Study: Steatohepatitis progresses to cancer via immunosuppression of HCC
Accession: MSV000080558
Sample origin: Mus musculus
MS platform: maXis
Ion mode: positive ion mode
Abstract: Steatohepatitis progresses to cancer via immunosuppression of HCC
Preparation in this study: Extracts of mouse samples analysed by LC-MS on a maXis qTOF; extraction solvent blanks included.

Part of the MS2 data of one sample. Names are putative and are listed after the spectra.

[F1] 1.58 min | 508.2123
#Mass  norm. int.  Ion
96.0460  129
126.0556  679  C6H8NO2+
138.0535  186
144.0658  113  C6H10NO3+
162.0737  86
168.0657  172  C8H10NO3+
186.0774  86
204.0877  184  C8H14NO5+
305.1312  357
508.2116  1000  C20H34N3O12+ (precursor)
[F2] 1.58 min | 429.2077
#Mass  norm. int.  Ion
126.0550  287  C6H8NO2+
138.0557  192  C7H8NO2+
144.0652  149  C6H10NO3+
168.0708  101
186.0767  356  C8H12NO4+
204.0862  604  C8H14NO5+
250.1281  1000  C10H20NO6+
251.1285  77
340.1568  72
412.1795  196  C16H30NO11+ (NH3 lost)
[F3] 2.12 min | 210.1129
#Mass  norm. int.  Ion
111.0830  104
116.0745  130
130.0647  169  C9H8N+ (C2H8O3 lost)
130.0828  104
136.0756  1000  C8H10NO+ (C3H6O2 lost)
151.0760  282  C9H11O2+ (C2H5NO lost)
156.0461  97
177.0580  141
193.0854  178  C11H13O3+ (NH3 lost)
210.1125  879  C11H16NO3+ (precursor)
[F4] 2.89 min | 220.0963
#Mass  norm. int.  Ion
105.0682  19
120.0822  40
129.0704  29  C10H9+ (C2H5NO3 lost)
130.0664  36
146.0965  23  C10H12N+ (C2H2O3 lost)
156.0791  27
174.0916  202  C11H12NO+ (CH2O2 lost)
175.0915  15
203.1443  14
220.0961  1000  C12H14NO3+ (precursor)
[F5] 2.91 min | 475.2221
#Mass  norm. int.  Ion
116.0724  29
129.1018  25
171.0756  83  C7H11N2O3+
172.0786  29
219.0791  114
229.1543  1000  C11H21N2O3+
230.1591  87
247.0740  25
344.1252  28
475.2209  239  C20H35N4O7S+ (precursor)
[F6] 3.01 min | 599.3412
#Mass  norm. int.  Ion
141.1030  282  C7H13N2O+
169.0984  735
201.1247  332  C9H17N2O3+
282.1800  206
326.1702  219
371.2287  898
397.2073  427  C18H29N4O6+
510.2922  666  C24H40N5O7+ (C3H7NO2 lost)
511.2954  155
599.3388  1000  C27H47N6O9+ (precursor)
[F7] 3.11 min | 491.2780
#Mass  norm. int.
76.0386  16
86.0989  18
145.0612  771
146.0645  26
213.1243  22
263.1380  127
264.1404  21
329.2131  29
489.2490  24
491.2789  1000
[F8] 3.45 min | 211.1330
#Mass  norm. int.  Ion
81.0713  329
83.0505  142
119.0851  229  C9H11+ (C3H8O3 lost)
123.1172  303  C9H15+ (C3H4O3 lost)
147.1175  1000  C11H15+ (CH2O2 + H2O lost)
157.0944  179
165.1272  629  C11H17O+ (CH2O2 lost)
175.1085  355
193.1209  342
211.1294  413
[F9] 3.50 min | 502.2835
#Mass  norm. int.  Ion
126.0213  159  C2H8NO3S+
203.0515  97  C12H11OS+
281.2251  146
305.2265  73  C23H29+
323.2343  112
341.2497  124  C20H37O2S+
448.2503  126  C25H38NO4S+ (3 H2O lost)
466.2624  1000  C25H40NO5S+ (2 H2O lost)
467.2650  203
484.2732  262  C25H42NO6S+ (H2O lost)
[F10] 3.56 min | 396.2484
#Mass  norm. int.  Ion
116.0713  77  C5H10NO2+
158.0613  68
209.1081  56  C14H13N2+
213.1238  686  C10H17N2O3+
214.1262  92
227.1164  1000  C11H17NO4+•
228.1199  76
255.1125  339
256.1125  63
283.1085  157
[F11] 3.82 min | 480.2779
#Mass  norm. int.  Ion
125.0936  97
126.0223  414  C2H8NO3S+
147.1152  83
203.0510  141
337.2520  121  C24H33O+
338.2577  81
355.2575  95
462.2693  459  C26H40NO4S+ (H2O lost)
463.2634  87
480.2764  1000  C26H42NO5S+ (precursor)
[F12] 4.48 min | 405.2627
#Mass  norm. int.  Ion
109.0648  161  C7H9O+
157.1023  189  C12H13+
309.2052  290  C18H29O4+ (C6H8O lost)
333.2209  173  C24H29O+ (H8O4 lost)
351.2311  368  C24H31O2+ (3 H2O lost)
353.2478  384
369.2432  631  C24H33O3+ (2 H2O lost)
371.2573  173
387.2540  357  C24H35O4+ (H2O lost)
405.2628  1000  C24H37O5+ (precursor)

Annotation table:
F1 (508.2123): Likely formula C20H33N3O12 ([M+H]+, ion C20H34N3O12+).
Ranked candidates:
  (NAG)(MUR)-A, CC(=O)NC1C(OC2C(CO)OC(O)C(N)C2OC(C)C(=O)NC(C)C(=O)O)OC(CO)C(O)C1O as [M+H-H2O]+: 0.09
  CC(=O)NC1C(O)OC(CO)C(O)C1OC(C)C(=O)NC(C)C(=O)NC(CCCC(=O)O)C(=O)O as [M+H]+ (in silico): 0.05
  CC(=O)NC1C(OC2C3COC(O3)C(N)C2OC(C)C(=O)NC(C)C(=O)O)OC(CO)C(O)C1O as [M+H]+ (in silico): 0.04
  (G)(NAM)-A, CC(=O)NC1C(O)OC(CO)C(OC2OC(CO)C(O)C(O)C2N)C1OC(C)C(=O)NC(C)C(=O)O as [M+H-H2O]+: 0.03
  not listed: 0.79
F2 (429.2077): Likely formula C16H29NO11 ([M+NH4]+, ion C16H33N2O11+). Likely class: Organooxygen compounds. Estimated probability 0.93.
Ranked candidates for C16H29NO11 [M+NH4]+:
  CCOC1OC(CO)C(O)C(OC2OC(CO)C(O)C(O)C2O)C1NC(C)=O (in silico): 0.19
  not listed: 0.81
F3 (210.1129): Likely formula C11H15NO3 ([M+H]+, ion C11H16NO3+). Estimated probability 0.90.
F4 (220.0963): The ion is C12H14NO3+.
F5 (475.2221): The ion is C20H35N4O7S+.
F6 (599.3412): Likely formula C27H46N6O9 ([M+H]+, ion C27H47N6O9+). Estimated probability 0.92.
F7 (491.2780): Unassigned.
F8 (211.1330): The ion is C12H19O3+. May be an in-source fragment.
F9 (502.2835): Likely formula C25H43NO7S ([M+H]+, ion C25H44NO7S+). Likely class: Steroids and steroid derivatives. Estimated probability 0.94.
Ranked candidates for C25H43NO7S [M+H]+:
  CC(CC(=O)NCCS(=O)(=O)O)C1CCC2C3C(O)C(O)C4CC(O)CCC4(C)C3CCC12C (in silico): 0.14
  CC(CC(=O)NCCS(=O)(=O)O)C1CCC2C3C(O)CC4CC(O)CCC4(C)C3CC(O)C12C: 0.06
  not listed: 0.80
F10 (396.2484): Likely formula C20H33N3O5 ([M+H]+, ion C20H34N3O5+). Likely class: Polypeptides. Estimated probability 0.93.
Ranked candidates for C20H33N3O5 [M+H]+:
  CCCC(=O)NC(C(=O)N1CCCC1C(=O)N1CCCC1C(=O)O)C(C)CC (in silico): 0.16
  not listed: 0.84
F11 (480.2779): The ion is C26H42NO5S+. Likely class: Steroids and steroid derivatives.
F12 (405.2627): The ion is C24H37O5+. Likely class: Steroids and steroid derivatives.
Ranked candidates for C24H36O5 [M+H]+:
  2beta,3beta-Dihydroxy-6-oxo-5alpha-chol-7-en-24-oic acid, CC(CCC(=O)O)C1CCC2C3=CC(=O)C4CC(O)C(O)CC4(C)C3CCC21C: 0.14
  3alpha,12alpha-Dihydroxy-6-oxo-5beta-chol-7-en-24-oic Acid, CC(CCC(=O)O)C1CCC2C3=CC(=O)C4CC(O)CCC4(C)C3CC(O)C21C: 0.07
  6,7-diketolithocholic acid, CC(CCC(=O)O)C1CCC2C3C(=O)C(=O)C4CC(O)CCC4(C)C3CCC12C: 0.05
  not listed: 0.74
